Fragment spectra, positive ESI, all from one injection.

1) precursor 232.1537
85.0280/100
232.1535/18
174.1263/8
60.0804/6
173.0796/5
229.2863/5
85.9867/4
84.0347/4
Fragments are those of a acylcarnitine. Mass fits CAR 4:0, C11H21NO4, as [M+H]+. Branching and the place of the chain on the backbone are not determined. It comes off at 255 s. Energy setting: 35.
Peak assignments: 232.1535 precursor | 173.0796 C8H13O4+ loss of C3H9N | 85.9867 C2NO3+ loss of C9H22O | 85.0280 C4H5O2+ loss of C7H17NO2 | 60.0804 C3H10N+ loss of C8H12O4

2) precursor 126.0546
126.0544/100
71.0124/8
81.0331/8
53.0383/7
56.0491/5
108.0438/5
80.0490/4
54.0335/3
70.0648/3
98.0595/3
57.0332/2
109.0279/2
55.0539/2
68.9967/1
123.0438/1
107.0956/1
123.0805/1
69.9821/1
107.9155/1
C6H8NO2+; most likely C6H7NO2 as [M+H]+. No structure assigned. It comes off at 255 s. Energy setting: 35.
Chance of each structure for C6H7NO2 [M+H]+: 2-methyl-4H-1,4-oxazepin-5-one, CC1=CNC(=O)C=CO1 (0.06) | Cc1occc(=O)c1N (in silico) (0.04) | Cc1c(N)occc1=O (in silico) (0.03) | none of these (0.87)
Peak assignments: 126.0544 precursor | 109.0279 C6H5O2+ loss of NH3 | 108.0438 C6H6NO+ loss of H2O | 98.0595 C5H8NO+ loss of CO | 81.0331 C5H5O+ loss of CH3NO | 80.0490 C5H6N+ loss of CH2O2 | 71.0124 C3H3O2+ loss of C3H5N | 70.0648 C4H8N+ loss of C2O2 | 68.9967 C3HO2+ loss of C3H7N | 57.0332 C3H5O+ loss of C3H3NO | 56.0491 C3H6N+ loss of C3H2O2 | 55.0539 C4H7+ loss of C2HNO2 | 54.0335 C3H4N+ loss of C3H4O2 | 53.0383 C4H5+ loss of C2H3NO2

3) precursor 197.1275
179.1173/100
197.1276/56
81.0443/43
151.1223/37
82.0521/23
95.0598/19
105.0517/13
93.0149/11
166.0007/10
C10H17N2O2+; most likely C10H16N2O2 as [M+H]+. No structure assigned. Class: Fatty Acyls. It comes off at 257 s. Energy setting: 35.
Chance of each structure for C10H16N2O2 [M+H]+: 7-(1H-imidazol-5-yl)heptanoic acid, O=C(O)CCCCCCc1cnc[nH]1 (0.48) | 7-(1H-imidazol-2-yl)heptanoic acid, O=C(O)CCCCCCc1ncc[nH]1 (0.05) | none of these (0.47)
Peak assignments: 197.1276 precursor | 179.1173 C10H15N2O+ loss of H2O | 151.1223 C9H15N2+ loss of CH2O2 | 95.0598 C5H7N2+ loss of C5H10O2 | 81.0443 C4H5N2+ loss of C6H12O2

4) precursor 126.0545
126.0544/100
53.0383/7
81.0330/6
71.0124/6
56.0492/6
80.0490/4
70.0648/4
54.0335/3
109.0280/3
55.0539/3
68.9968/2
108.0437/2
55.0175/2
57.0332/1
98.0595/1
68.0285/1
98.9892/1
C6H8NO2+; most likely C6H7NO2 as [M+H]+. No structure assigned. It comes off at 258 s. Energy setting: 35.
Chance of each structure for C6H7NO2 [M+H]+: 2-methyl-4H-1,4-oxazepin-5-one, CC1=CNC(=O)C=CO1 (0.06) | Cc1occc(=O)c1N (in silico) (0.04) | Cc1c(N)occc1=O (in silico) (0.03) | none of these (0.87)
Peak assignments: 126.0544 precursor | 109.0280 C6H5O2+ loss of NH3 | 108.0437 C6H6NO+ loss of H2O | 98.0595 C5H8NO+ loss of CO | 81.0330 C5H5O+ loss of CH3NO | 80.0490 C5H6N+ loss of CH2O2 | 71.0124 C3H3O2+ loss of C3H5N | 70.0648 C4H8N+ loss of C2O2 | 68.9968 C3HO2+ loss of C3H7N | 57.0332 C3H5O+ loss of C3H3NO | 56.0492 C3H6N+ loss of C3H2O2 | 55.0539 C4H7+ loss of C2HNO2 | 55.0175 C3H3O+ loss of C3H5NO | 54.0335 C3H4N+ loss of C3H4O2 | 53.0383 C4H5+ loss of C2H3NO2

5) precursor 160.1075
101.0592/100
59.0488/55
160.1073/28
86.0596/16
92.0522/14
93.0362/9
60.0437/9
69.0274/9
C6H14N3O2+; most likely C6H13N3O2 as [M+H]+. No structure assigned. Class: Carboxylic acids and derivatives. It comes off at 258 s. Energy setting: 35.
Chance of each structure for C6H13N3O2 [M+H]+: Guanidinobutyric acid methyl ester, COC(=O)CCCNC(=N)N (0.48) | none of these (0.52)
Peak assignments: 160.1073 precursor | 101.0592 C5H9O2+ loss of CH5N3 | 86.0596 C4H8NO+ loss of C2H6N2O | 60.0437 C2H6NO+ loss of C4H8N2O | 59.0488 C3H7O+ loss of C3H7N3O

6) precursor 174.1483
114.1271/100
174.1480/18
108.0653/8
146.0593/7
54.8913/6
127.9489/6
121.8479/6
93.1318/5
C9H20NO2+; most likely C9H19NO2 as [M+H]+. No structure assigned. Class: Carboxylic acids and derivatives. It comes off at 259 s. Energy setting: 35.
Chance of each structure for C9H19NO2 [M+H]+: Imagabalin, CCCC(C)CC(N)CC(=O)O (0.39) | none of these (0.61)
Peak assignments: 174.1480 precursor | 114.1271 C7H16N+ loss of C2H4O2

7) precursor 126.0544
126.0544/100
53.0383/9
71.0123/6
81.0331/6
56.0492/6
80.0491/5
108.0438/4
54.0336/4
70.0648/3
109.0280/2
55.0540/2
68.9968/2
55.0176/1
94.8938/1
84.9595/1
C6H8NO2+; most likely C6H7NO2 as [M+H]+. No structure assigned. It comes off at 261 s. Energy setting: 35.
Chance of each structure for C6H7NO2 [M+H]+: 2-methyl-4H-1,4-oxazepin-5-one, CC1=CNC(=O)C=CO1 (0.06) | Cc1occc(=O)c1N (in silico) (0.04) | Cc1c(N)occc1=O (in silico) (0.03) | none of these (0.87)
Peak assignments: 126.0544 precursor | 109.0280 C6H5O2+ loss of NH3 | 108.0438 C6H6NO+ loss of H2O | 81.0331 C5H5O+ loss of CH3NO | 80.0491 C5H6N+ loss of CH2O2 | 71.0123 C3H3O2+ loss of C3H5N | 70.0648 C4H8N+ loss of C2O2 | 68.9968 C3HO2+ loss of C3H7N | 56.0492 C3H6N+ loss of C3H2O2 | 55.0540 C4H7+ loss of C2HNO2 | 55.0176 C3H3O+ loss of C3H5NO | 54.0336 C3H4N+ loss of C3H4O2 | 53.0383 C4H5+ loss of C2H3NO2

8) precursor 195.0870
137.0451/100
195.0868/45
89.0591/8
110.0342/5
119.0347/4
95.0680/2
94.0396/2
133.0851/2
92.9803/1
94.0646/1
C8H11N4O2+; most likely C8H10N4O2 as [M+H]+. No structure assigned. Class: Imidazopyrimidines. It comes off at 261 s. Energy setting: 35.
Chance of each structure for C8H10N4O2 [M+H]+: 9-(3-hydroxypropyl)-1H-purin-6-one, O=c1[nH]cnc2c1ncn2CCCO (0.18) | 9-(2-hydroxypropyl)-1H-purin-6-one, CC(O)Cn1cnc2c(=O)[nH]cnc21 (0.05) | OCCCOc1ncnc2nc[nH]c12 (in silico) (0.04) | none of these (0.73)
Peak assignments: 195.0868 precursor | 137.0451 C5H5N4O+ loss of C3H6O | 110.0342 C4H4N3O+ loss of C4H7NO

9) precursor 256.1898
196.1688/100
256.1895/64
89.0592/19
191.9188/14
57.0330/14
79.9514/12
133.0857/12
The ion is C14H26NO3+. It comes off at 262 s. Energy setting: 35.
Peak assignments: 256.1895 precursor | 196.1688 C12H22NO+ loss of C2H4O2 | 57.0330 C3H5O+ loss of C11H21NO2

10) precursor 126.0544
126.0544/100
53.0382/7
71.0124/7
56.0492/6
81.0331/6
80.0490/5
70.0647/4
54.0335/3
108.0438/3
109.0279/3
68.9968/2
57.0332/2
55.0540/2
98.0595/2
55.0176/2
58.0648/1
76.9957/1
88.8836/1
C6H8NO2+; most likely C6H7NO2 as [M+H]+. No structure assigned. It comes off at 264 s. Energy setting: 35.
Chance of each structure for C6H7NO2 [M+H]+: 2-methyl-4H-1,4-oxazepin-5-one, CC1=CNC(=O)C=CO1 (0.06) | Cc1occc(=O)c1N (in silico) (0.04) | Cc1c(N)occc1=O (in silico) (0.03) | none of these (0.87)
Peak assignments: 126.0544 precursor | 109.0279 C6H5O2+ loss of NH3 | 108.0438 C6H6NO+ loss of H2O | 98.0595 C5H8NO+ loss of CO | 81.0331 C5H5O+ loss of CH3NO | 80.0490 C5H6N+ loss of CH2O2 | 71.0124 C3H3O2+ loss of C3H5N | 70.0647 C4H8N+ loss of C2O2 | 68.9968 C3HO2+ loss of C3H7N | 57.0332 C3H5O+ loss of C3H3NO | 56.0492 C3H6N+ loss of C3H2O2 | 55.0540 C4H7+ loss of C2HNO2 | 55.0176 C3H3O+ loss of C3H5NO | 54.0335 C3H4N+ loss of C3H4O2 | 53.0382 C4H5+ loss of C2H3NO2

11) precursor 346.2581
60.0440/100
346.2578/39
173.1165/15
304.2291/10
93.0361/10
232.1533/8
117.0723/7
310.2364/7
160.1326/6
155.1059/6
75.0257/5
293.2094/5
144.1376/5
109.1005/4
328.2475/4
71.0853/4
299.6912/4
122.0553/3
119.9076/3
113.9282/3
Formula only (level 4): ion C18H36NO5+; adduct uncertain. It comes off at 265 s. Energy setting: 35.
Peak assignments: 346.2578 precursor | 310.2364 C18H32NO3+ loss of 2 H2O | 293.2094 C18H29O3+ loss of 2 H2O + NH3 | 232.1533 C11H22NO4+ loss of C7H14O | 173.1165 C9H17O3+ loss of C9H19NO2 | 160.1326 C8H18NO2+ loss of C10H18O3 | 155.1059 C9H15O2+ loss of C9H21NO3 | 144.1376 C8H18NO+ | 109.1005 C8H13+ | 60.0440 C2H6NO+

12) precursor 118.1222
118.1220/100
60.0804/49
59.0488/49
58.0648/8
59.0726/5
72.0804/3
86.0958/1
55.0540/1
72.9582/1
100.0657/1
The ion is C6H16NO+. Class: Organonitrogen compounds. It comes off at 265 s. Energy setting: 35.
Peak assignments: 118.1220 precursor | 72.0804 C4H10N+ loss of C2H6O | 60.0804 C3H10N+ loss of C3H6O | 59.0488 C3H7O+ loss of C3H9N | 58.0648 C3H8N+ loss of C3H8O

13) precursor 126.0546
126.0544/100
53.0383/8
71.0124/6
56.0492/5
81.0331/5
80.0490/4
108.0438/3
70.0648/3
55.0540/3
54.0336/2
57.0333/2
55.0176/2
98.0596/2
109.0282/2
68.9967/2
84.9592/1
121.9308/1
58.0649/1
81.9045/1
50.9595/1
The ion is C6H8NO2+. It comes off at 267 s. Energy setting: 35.
Peak assignments: 126.0544 precursor | 109.0282 C6H5O2+ loss of NH3 | 108.0438 C6H6NO+ loss of H2O | 98.0596 C5H8NO+ loss of CO | 81.0331 C5H5O+ loss of CH3NO | 80.0490 C5H6N+ loss of CH2O2 | 71.0124 C3H3O2+ loss of C3H5N | 70.0648 C4H8N+ loss of C2O2 | 68.9967 C3HO2+ loss of C3H7N | 57.0333 C3H5O+ loss of C3H3NO | 56.0492 C3H6N+ loss of C3H2O2 | 55.0540 C4H7+ loss of C2HNO2 | 55.0176 C3H3O+ loss of C3H5NO | 54.0336 C3H4N+ loss of C3H4O2 | 53.0383 C4H5+ loss of C2H3NO2

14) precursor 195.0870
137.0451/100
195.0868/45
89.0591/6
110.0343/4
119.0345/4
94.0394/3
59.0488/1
C8H11N4O2+; most likely C8H10N4O2 as [M+H]+. No structure assigned. Class: Imidazopyrimidines. It comes off at 267 s. Energy setting: 35.
Chance of each structure for C8H10N4O2 [M+H]+: 9-(3-hydroxypropyl)-1H-purin-6-one, O=c1[nH]cnc2c1ncn2CCCO (0.18) | 9-(2-hydroxypropyl)-1H-purin-6-one, CC(O)Cn1cnc2c(=O)[nH]cnc21 (0.05) | OCCCOc1ncnc2nc[nH]c12 (in silico) (0.04) | none of these (0.73)
Peak assignments: 195.0868 precursor | 137.0451 C5H5N4O+ loss of C3H6O | 119.0345 C5H3N4+ loss of C3H8O2 | 110.0343 C4H4N3O+ loss of C4H7NO

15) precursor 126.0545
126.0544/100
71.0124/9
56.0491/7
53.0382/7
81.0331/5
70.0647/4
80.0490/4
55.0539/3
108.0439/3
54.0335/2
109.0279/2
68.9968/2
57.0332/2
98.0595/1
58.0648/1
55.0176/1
The ion is C6H8NO2+. It comes off at 269 s. Energy setting: 35.
Peak assignments: 126.0544 precursor | 109.0279 C6H5O2+ loss of NH3 | 108.0439 C6H6NO+ loss of H2O | 98.0595 C5H8NO+ loss of CO | 81.0331 C5H5O+ loss of CH3NO | 80.0490 C5H6N+ loss of CH2O2 | 71.0124 C3H3O2+ loss of C3H5N | 70.0647 C4H8N+ loss of C2O2 | 68.9968 C3HO2+ loss of C3H7N | 57.0332 C3H5O+ loss of C3H3NO | 56.0491 C3H6N+ loss of C3H2O2 | 55.0539 C4H7+ loss of C2HNO2 | 55.0176 C3H3O+ loss of C3H5NO | 54.0335 C3H4N+ loss of C3H4O2 | 53.0382 C4H5+ loss of C2H3NO2

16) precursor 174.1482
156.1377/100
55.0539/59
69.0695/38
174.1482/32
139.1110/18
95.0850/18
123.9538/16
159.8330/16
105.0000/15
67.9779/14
The ion is C9H20NO2+. It comes off at 270 s. Energy setting: 35.
Peak assignments: 174.1482 precursor | 156.1377 C9H18NO+ loss of H2O | 139.1110 C9H15O+ loss of H2O + NH3 | 95.0850 C7H11+ loss of C2H9NO2 | 69.0695 C5H9+ loss of C4H11NO2 | 55.0539 C4H7+ loss of C5H13NO2

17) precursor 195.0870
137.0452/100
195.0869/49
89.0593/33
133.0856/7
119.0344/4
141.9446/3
C8H11N4O2+; most likely C8H10N4O2 as [M+H]+. No structure assigned. Class: Imidazopyrimidines. It comes off at 270 s. Energy setting: 35.
Chance of each structure for C8H10N4O2 [M+H]+: 9-(3-hydroxypropyl)-1H-purin-6-one, O=c1[nH]cnc2c1ncn2CCCO (0.18) | 9-(2-hydroxypropyl)-1H-purin-6-one, CC(O)Cn1cnc2c(=O)[nH]cnc21 (0.05) | OCCCOc1ncnc2nc[nH]c12 (in silico) (0.04) | none of these (0.73)
Peak assignments: 195.0869 precursor | 137.0452 C5H5N4O+ loss of C3H6O

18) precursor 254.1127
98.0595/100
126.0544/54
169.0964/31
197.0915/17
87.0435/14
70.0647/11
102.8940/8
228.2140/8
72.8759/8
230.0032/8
The ion is C11H16N3O4+. Class: Carboxylic acids and derivatives. It comes off at 270 s. Energy setting: 35.
Peak assignments: 197.0915 C9H13N2O3+ loss of C2H3NO | 169.0964 C8H13N2O2+ loss of C3H3NO2 | 126.0544 C6H8NO2+ loss of C5H8N2O2 | 98.0595 C5H8NO+ loss of C6H8N2O3 | 87.0435 C4H7O2+ loss of C7H9N3O2 | 70.0647 C4H8N+ loss of C7H8N2O4

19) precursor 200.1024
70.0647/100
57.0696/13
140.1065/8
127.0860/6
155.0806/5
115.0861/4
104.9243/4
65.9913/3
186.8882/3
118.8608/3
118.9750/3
C8H14N3O3+; most likely C8H13N3O3 as [M+H]+. No structure assigned. Class: Carboxylic acids and derivatives. It comes off at 270 s. Energy setting: 35.
Chance of each structure for C8H13N3O3 [M+H]+: 1-(2-formamidoacetyl)pyrrolidine-2-carboxamide, NC(=O)C1CCCN1C(=O)CNC=O (0.42) | none of these (0.58)
Peak assignments: 155.0806 C7H11N2O2+ loss of CH3NO | 127.0860 C6H11N2O+ loss of C2H3NO2 | 70.0647 C4H8N+ loss of C4H6N2O3 | 57.0696 C4H9+ loss of C4H5N3O3

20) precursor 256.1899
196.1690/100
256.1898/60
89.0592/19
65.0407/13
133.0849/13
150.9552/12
The ion is C14H26NO3+. It comes off at 270 s. Energy setting: 35.
Peak assignments: 256.1898 precursor | 196.1690 C12H22NO+ loss of C2H4O2

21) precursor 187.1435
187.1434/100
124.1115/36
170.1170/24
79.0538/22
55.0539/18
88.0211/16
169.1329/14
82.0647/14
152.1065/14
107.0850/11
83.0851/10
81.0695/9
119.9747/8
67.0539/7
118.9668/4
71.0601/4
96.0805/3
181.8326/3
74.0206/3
C9H19N2O2+; most likely C9H18N2O2 as [M+H]+. No structure assigned. It comes off at 271 s. Energy setting: 35.
Chance of each structure for C9H18N2O2 [M+H]+: N=C(N)CCCCCCCC(=O)O (in silico) (0.12) | 8-amino-8-imino-2-methyloctanoic acid, CC(CCCCCC(=N)N)C(=O)O (0.08) | 2-amino-8-iminononanoic acid, CC(=N)CCCCCC(N)C(=O)O (0.06) | 7-amino-2-ethyl-7-iminoheptanoic acid, CCC(CCCCC(=N)N)C(=O)O (0.04) | 6-amino-6-imino-2-propylhexanoic acid, CCCC(CCCC(=N)N)C(=O)O (0.03) | none of these (0.67)
Peak assignments: 187.1434 precursor | 170.1170 C9H16NO2+ loss of NH3 | 169.1329 C9H17N2O+ loss of H2O | 152.1065 C9H14NO+ loss of H2O + NH3 | 124.1115 C8H14N+ loss of CH5NO2 | 107.0850 C8H11+ loss of CH8N2O2 | 96.0805 C6H10N+ loss of C3H9NO2 | 83.0851 C6H11+ loss of C3H8N2O2 | 82.0647 C5H8N+ loss of C4H11NO2 | 81.0695 C6H9+ loss of C3H10N2O2 | 79.0538 C6H7+ loss of C3H12N2O2 | 71.0601 C3H7N2+ loss of C6H12O2 | 67.0539 C5H7+ loss of C4H12N2O2 | 55.0539 C4H7+ loss of C5H12N2O2

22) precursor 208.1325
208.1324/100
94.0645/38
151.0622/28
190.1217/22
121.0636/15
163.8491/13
The ion is C12H18NO2+. It comes off at 272 s. Energy setting: 35.
Peak assignments: 208.1324 precursor | 190.1217 C12H16NO+ loss of H2O | 151.0622 C8H9NO2+• | 121.0636 C8H9O+ loss of C4H9NO | 94.0645 C6H8N+ loss of C6H10O2

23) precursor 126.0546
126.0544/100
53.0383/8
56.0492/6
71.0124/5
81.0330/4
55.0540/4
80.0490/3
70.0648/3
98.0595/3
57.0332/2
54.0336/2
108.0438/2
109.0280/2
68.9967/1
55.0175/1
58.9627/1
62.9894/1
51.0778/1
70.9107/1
The ion is C6H8NO2+. It comes off at 272 s. Energy setting: 35.
Peak assignments: 126.0544 precursor | 109.0280 C6H5O2+ loss of NH3 | 108.0438 C6H6NO+ loss of H2O | 98.0595 C5H8NO+ loss of CO | 81.0330 C5H5O+ loss of CH3NO | 80.0490 C5H6N+ loss of CH2O2 | 71.0124 C3H3O2+ loss of C3H5N | 70.0648 C4H8N+ loss of C2O2 | 68.9967 C3HO2+ loss of C3H7N | 57.0332 C3H5O+ loss of C3H3NO | 56.0492 C3H6N+ loss of C3H2O2 | 55.0540 C4H7+ loss of C2HNO2 | 55.0175 C3H3O+ loss of C3H5NO | 54.0336 C3H4N+ loss of C3H4O2 | 53.0383 C4H5+ loss of C2H3NO2

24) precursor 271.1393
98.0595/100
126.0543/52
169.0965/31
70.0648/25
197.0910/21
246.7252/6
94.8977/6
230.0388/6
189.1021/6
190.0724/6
C11H19N4O4+; most likely C11H18N4O4 as [M+H]+. No structure assigned. Class: Carboxylic acids and derivatives. It comes off at 273 s. Energy setting: 35.
Chance of each structure for C11H18N4O4 [M+H]+: CC(NC(=O)C1CCCN1C=O)C(=O)NCC(N)=O (in silico) (0.15) | none of these (0.85)
Peak assignments: 197.0910 C9H13N2O3+ loss of C2H6N2O | 169.0965 C8H13N2O2+ loss of C3H6N2O2 | 126.0543 C6H8NO2+ loss of C5H11N3O2 | 98.0595 C5H8NO+ loss of C6H11N3O3 | 70.0648 C4H8N+

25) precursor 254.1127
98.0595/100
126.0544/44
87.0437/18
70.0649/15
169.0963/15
The ion is C11H16N3O4+. Class: Carboxylic acids and derivatives. It comes off at 274 s. Energy setting: 35.
Peak assignments: 169.0963 C8H13N2O2+ loss of C3H3NO2 | 126.0544 C6H8NO2+ loss of C5H8N2O2 | 98.0595 C5H8NO+ loss of C6H8N2O3 | 87.0437 C4H7O2+ loss of C7H9N3O2 | 70.0649 C4H8N+ loss of C7H8N2O4

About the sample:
Sample origin: Homo sapiens
Acquired on: Obitrap ID-X Tribrid
Sample metadata: clinical group: deceased body donor; method: HILIC, positive ESI, metabolomics; material: tibial bone; time: 872 days post-mortem; decomposition stage: Skeletonised
Dataset: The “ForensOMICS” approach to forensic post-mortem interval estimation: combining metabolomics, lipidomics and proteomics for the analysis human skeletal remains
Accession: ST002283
